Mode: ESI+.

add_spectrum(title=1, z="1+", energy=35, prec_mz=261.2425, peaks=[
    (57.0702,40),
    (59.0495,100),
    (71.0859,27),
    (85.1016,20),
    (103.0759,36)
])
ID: C15H33O3+; most likely C15H32O3 as [M+H]+. No structure assigned. Likely class: Organooxygen compounds. Retention time: 354 s.
Possible structures for C15H32O3 [M+H]+ (probability): 1-[2-(2-methoxyethoxy)ethoxy]decane, CCCCCCCCCCOCCOCCOC 45%; not listed 55%

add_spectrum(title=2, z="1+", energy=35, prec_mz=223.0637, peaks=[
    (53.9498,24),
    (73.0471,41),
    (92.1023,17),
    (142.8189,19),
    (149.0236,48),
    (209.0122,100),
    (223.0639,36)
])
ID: Not annotated. Retention time: 360 s.

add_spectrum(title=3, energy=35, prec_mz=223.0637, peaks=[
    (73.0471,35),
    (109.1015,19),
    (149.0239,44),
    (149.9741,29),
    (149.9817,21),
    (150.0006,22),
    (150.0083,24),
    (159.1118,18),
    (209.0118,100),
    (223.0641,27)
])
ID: No annotation. Retention time: 366 s.

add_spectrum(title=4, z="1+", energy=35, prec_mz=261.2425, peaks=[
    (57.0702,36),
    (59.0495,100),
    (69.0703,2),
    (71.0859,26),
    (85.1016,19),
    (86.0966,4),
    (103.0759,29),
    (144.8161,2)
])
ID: C15H33O3+; most likely C15H32O3 as [M+H]+. No structure assigned. Likely class: Organooxygen compounds. Retention time: 360 s.
Possible structures for C15H32O3 [M+H]+ (probability): 1-[2-(2-methoxyethoxy)ethoxy]decane, CCCCCCCCCCOCCOCCOC 45%; not listed 55%

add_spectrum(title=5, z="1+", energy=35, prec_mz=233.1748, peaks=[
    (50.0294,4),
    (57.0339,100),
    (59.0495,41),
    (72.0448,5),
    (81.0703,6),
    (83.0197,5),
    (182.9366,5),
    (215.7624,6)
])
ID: Assigned ions: 81.0703 C6H9+, 59.0495 C3H7O+, 57.0339 C3H5O+. The ion is C12H25O4+. Retention time: 365 s.
Possible structures (probability): C=CCOCC(C)OCC(C)OCC(C)O as [M+H]+ 5%; Tetrapropylene glycol, CC(O)COC(C)COC(C)COC(C)CO as [M+H-H2O]+ 5%; not listed 90%

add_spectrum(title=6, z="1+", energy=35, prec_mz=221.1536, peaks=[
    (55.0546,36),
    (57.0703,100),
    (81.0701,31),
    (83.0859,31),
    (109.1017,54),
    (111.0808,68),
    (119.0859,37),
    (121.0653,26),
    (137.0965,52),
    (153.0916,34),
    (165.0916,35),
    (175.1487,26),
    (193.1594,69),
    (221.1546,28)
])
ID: The ion is C14H21O2+. Retention time: 361 s.

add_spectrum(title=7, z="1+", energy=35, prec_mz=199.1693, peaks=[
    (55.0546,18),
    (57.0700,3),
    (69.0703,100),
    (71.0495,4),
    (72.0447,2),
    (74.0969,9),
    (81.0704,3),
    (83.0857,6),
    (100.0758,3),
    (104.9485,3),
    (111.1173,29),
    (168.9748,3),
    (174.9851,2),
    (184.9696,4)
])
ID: Assigned ions: 111.1173 C8H15+, 83.0857 C6H11+, 69.0703 C5H9+, 55.0546 C4H7+. The ion is C12H23O2+. Retention time: 367 s.

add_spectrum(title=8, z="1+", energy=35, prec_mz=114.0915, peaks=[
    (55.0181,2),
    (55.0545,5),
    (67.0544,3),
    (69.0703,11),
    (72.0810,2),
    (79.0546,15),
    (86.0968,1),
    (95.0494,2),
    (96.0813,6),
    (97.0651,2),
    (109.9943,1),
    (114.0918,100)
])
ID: The ion is C6H12NO+. Retention time: 361 s.

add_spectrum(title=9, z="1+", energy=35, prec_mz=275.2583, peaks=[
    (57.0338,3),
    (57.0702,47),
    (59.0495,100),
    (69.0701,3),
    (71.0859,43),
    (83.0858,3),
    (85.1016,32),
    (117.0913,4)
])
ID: Fragments: 85.1016 C6H13+, 71.0859 C5H11+, 59.0495 C3H7O+, 57.0702 C4H9+. C16H35O3+; most likely C16H34O3 as [M+H]+. No structure assigned. Retention time: 354 s.
Possible structures for C16H34O3 [M+H]+ (probability): 1-(1-decoxypropan-2-yloxy)propan-2-ol, CCCCCCCCCCOCC(C)OCC(C)O 11%; CC(C)CCCC(C)CCOCC(C)OCC(C)O (in silico) 8%; not listed 81%

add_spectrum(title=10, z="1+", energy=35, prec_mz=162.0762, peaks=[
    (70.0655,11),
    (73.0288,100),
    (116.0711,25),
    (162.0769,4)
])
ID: Fragment formulas: 116.0711 C5H10NO2+, 73.0288 C3H5O2+, 70.0655 C4H8N+. The ion is C6H12NO4+. Retention time: 367 s.

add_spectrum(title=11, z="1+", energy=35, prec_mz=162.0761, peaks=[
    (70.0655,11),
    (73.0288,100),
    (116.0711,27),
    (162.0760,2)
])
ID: The ion is C6H12NO4+. Retention time: 356 s.

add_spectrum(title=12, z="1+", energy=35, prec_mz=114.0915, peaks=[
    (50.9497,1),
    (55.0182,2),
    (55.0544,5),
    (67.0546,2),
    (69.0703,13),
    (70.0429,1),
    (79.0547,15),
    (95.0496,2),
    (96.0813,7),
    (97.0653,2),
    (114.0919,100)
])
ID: Fragments: 97.0653 C6H9O+, 96.0813 C6H10N+, 79.0547 C6H7+, 69.0703 C5H9+, 55.0544 C4H7+, 55.0182 C3H3O+. The ion is C6H12NO+. Retention time: 366 s.

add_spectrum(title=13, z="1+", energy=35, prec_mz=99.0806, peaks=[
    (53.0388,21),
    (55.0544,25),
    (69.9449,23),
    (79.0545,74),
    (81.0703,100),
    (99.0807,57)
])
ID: Fragment formulas: 81.0703 C6H9+, 55.0544 C4H7+, 53.0388 C4H5+. C6H11O+; most likely C6H10O as [M+H]+. No structure assigned. Retention time: 355 s.
Possible structures for C6H10O [M+H]+ (probability): Cyclohexanone, O=C1CCCCC1 21%; 3-methylcyclopentanone, CC1CCC(=O)C1 8%; 4-hexen-3-one, CC=CC(=O)CC 7%; not listed 64%

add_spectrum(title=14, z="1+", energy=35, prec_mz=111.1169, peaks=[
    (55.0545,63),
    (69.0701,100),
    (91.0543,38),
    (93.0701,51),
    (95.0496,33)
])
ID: The ion is C8H15+. Retention time: 362 s.

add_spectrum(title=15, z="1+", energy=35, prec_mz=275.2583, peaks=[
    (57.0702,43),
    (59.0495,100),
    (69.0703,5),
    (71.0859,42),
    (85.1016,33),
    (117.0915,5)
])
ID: Peaks explained: 117.0915 C6H13O2+, 85.1016 C6H13+, 71.0859 C5H11+, 69.0703 C5H9+, 59.0495 C3H7O+, 57.0702 C4H9+. C16H35O3+; most likely C16H34O3 as [M+H]+. No structure assigned. Retention time: 359 s.
Possible structures for C16H34O3 [M+H]+ (probability): 1-(1-decoxypropan-2-yloxy)propan-2-ol, CCCCCCCCCCOCC(C)OCC(C)O 11%; CC(C)CCCC(C)CCOCC(C)OCC(C)O (in silico) 8%; not listed 81%

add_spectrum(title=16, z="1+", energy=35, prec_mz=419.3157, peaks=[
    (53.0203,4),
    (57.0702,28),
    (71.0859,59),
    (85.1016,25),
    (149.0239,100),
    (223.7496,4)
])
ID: Main product ions: 149.0239 C8H5O3+, 85.1016 C6H13+, 71.0859 C5H11+, 57.0702 C4H9+. Best formula C26H42O4 as [M+H]+; not identified further. Retention time: 356 s.

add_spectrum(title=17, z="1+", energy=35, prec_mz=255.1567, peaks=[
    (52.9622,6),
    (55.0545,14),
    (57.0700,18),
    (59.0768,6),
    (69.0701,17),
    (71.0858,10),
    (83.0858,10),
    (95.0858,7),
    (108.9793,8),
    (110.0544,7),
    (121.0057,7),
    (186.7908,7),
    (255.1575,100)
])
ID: The ion is C12H24NaO4+. This ion alone may not settle the call. Retention time: 371 s.

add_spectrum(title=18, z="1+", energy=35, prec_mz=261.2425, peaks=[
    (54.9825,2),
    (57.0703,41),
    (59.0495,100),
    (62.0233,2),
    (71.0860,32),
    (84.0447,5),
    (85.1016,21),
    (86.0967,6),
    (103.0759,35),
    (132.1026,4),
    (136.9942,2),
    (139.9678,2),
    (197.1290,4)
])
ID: C15H33O3+; most likely C15H32O3 as [M+H]+. No structure assigned. Likely class: Organooxygen compounds. Retention time: 370 s.
Possible structures for C15H32O3 [M+H]+ (probability): 1-[2-(2-methoxyethoxy)ethoxy]decane, CCCCCCCCCCOCCOCCOC 45%; not listed 55%

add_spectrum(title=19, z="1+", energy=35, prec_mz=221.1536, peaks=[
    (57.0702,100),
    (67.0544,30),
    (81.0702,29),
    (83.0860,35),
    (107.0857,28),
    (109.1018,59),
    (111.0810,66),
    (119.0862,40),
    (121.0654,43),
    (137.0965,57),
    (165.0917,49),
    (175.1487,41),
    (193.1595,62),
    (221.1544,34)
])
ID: Fragments: 111.0810 C7H11O+, 57.0702 C4H9+. The ion is C14H21O2+. Retention time: 356 s.

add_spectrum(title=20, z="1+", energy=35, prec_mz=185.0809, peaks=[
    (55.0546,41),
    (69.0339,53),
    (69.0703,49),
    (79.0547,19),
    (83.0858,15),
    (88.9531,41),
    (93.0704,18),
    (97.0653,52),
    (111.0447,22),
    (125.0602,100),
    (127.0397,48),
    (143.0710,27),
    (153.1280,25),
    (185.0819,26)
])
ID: The ion is C9H13O4+. Retention time: 366 s.

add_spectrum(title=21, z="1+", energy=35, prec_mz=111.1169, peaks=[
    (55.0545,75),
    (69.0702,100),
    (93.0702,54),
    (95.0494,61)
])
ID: The ion is C8H15+. Retention time: 357 s.

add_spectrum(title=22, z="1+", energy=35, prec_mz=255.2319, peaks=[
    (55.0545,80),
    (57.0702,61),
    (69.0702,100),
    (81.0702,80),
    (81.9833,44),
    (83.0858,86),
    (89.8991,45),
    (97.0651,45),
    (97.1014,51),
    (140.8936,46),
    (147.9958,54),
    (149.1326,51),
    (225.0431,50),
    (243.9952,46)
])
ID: Assigned ions: 97.1014 C7H13+, 83.0858 C6H11+, 81.0702 C6H9+, 69.0702 C5H9+, 57.0702 C4H9+, 55.0545 C4H7+. The ion is C16H31O2+. Retention time: 355 s.

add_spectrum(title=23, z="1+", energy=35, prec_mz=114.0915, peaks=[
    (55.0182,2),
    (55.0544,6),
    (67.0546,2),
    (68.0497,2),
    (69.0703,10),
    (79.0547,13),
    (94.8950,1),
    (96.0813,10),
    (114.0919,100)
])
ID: The ion is C6H12NO+. Retention time: 352 s.

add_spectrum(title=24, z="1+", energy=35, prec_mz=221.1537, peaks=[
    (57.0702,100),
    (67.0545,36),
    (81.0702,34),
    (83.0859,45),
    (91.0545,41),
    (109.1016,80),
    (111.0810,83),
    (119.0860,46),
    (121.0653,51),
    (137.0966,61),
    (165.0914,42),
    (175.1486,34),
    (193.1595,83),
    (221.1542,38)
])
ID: The ion is C14H21O2+. Retention time: 367 s.

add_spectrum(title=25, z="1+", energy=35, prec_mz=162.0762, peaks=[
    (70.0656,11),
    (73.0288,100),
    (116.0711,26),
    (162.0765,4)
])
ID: The ion is C6H12NO4+. Retention time: 361 s.

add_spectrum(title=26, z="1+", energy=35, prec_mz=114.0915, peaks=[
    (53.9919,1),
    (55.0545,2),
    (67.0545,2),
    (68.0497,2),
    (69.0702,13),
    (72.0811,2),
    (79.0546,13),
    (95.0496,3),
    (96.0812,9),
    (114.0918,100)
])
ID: The ion is C6H12NO+. Retention time: 357 s.

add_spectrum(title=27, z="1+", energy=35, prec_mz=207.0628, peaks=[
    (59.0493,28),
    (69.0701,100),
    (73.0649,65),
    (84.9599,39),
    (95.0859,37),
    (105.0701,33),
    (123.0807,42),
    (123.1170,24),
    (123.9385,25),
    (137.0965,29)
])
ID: The ion is C9H12NaO4+. This ion alone may not settle the call. Retention time: 362 s.

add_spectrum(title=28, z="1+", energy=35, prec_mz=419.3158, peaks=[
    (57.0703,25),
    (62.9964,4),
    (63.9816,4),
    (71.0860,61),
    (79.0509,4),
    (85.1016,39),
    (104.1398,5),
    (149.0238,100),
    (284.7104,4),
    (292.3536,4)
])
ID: C26H43O4+ fits the precursor and fragments; [M+H]+ of C26H42O4. Structure not assigned. Retention time: 367 s.

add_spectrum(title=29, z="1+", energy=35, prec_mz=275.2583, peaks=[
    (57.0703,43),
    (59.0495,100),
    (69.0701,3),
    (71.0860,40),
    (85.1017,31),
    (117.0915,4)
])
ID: Main product ions: 59.0495 C3H7O+, 57.0703 C4H9+. C16H35O3+; most likely C16H34O3 as [M+H]+. No structure assigned. Retention time: 365 s.
Possible structures for C16H34O3 [M+H]+ (probability): 1-(1-decoxypropan-2-yloxy)propan-2-ol, CCCCCCCCCCOCC(C)OCC(C)O 11%; CC(C)CCCC(C)CCOCC(C)OCC(C)O (in silico) 8%; not listed 81%

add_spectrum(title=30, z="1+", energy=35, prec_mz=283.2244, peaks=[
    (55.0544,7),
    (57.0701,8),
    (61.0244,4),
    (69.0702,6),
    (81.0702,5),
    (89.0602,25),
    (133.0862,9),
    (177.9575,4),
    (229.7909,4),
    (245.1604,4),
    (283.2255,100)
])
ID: C15H32NaO3+; most likely C15H32O3 as [M+Na]+. No structure assigned. Likely class: Organooxygen compounds. This ion alone may not settle the call. Retention time: 365 s.

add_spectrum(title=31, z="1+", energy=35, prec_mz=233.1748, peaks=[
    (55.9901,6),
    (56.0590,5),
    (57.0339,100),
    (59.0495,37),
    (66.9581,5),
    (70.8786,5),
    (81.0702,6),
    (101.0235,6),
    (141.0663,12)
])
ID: Fragment formulas: 101.0235 C4H5O3+, 81.0702 C6H9+, 59.0495 C3H7O+, 57.0339 C3H5O+. The ion is C12H25O4+. Retention time: 371 s.
Possible structures (probability): C=CCOCC(C)OCC(C)OCC(C)O as [M+H]+ 5%; Tetrapropylene glycol, CC(O)COC(C)COC(C)COC(C)CO as [M+H-H2O]+ 5%; not listed 90%

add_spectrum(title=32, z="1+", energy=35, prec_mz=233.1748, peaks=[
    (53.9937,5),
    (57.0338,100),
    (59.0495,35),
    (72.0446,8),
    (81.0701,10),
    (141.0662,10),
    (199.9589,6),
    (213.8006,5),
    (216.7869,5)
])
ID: Main product ions: 59.0495 C3H7O+, 57.0338 C3H5O+. The ion is C12H25O4+. Retention time: 355 s.
Possible structures (probability): C=CCOCC(C)OCC(C)OCC(C)O as [M+H]+ 5%; Tetrapropylene glycol, CC(O)COC(C)COC(C)COC(C)CO as [M+H-H2O]+ 5%; not listed 90%

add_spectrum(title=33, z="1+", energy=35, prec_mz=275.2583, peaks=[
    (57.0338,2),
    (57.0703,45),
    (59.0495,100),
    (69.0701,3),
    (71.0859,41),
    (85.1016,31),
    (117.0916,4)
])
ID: C16H35O3+; most likely C16H34O3 as [M+H]+. No structure assigned. Retention time: 370 s.
Possible structures for C16H34O3 [M+H]+ (probability): 1-(1-decoxypropan-2-yloxy)propan-2-ol, CCCCCCCCCCOCC(C)OCC(C)O 11%; CC(C)CCCC(C)CCOCC(C)OCC(C)O (in silico) 8%; not listed 81%

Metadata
Sample origin: Vibrio cholerae
Instrument: Thermo Fusion Orbitrap
Sample metadata: method: rp pos; material: bacterial cells; strain: N16961 background; factor: mutanat; sample source: Bacterial origin
Data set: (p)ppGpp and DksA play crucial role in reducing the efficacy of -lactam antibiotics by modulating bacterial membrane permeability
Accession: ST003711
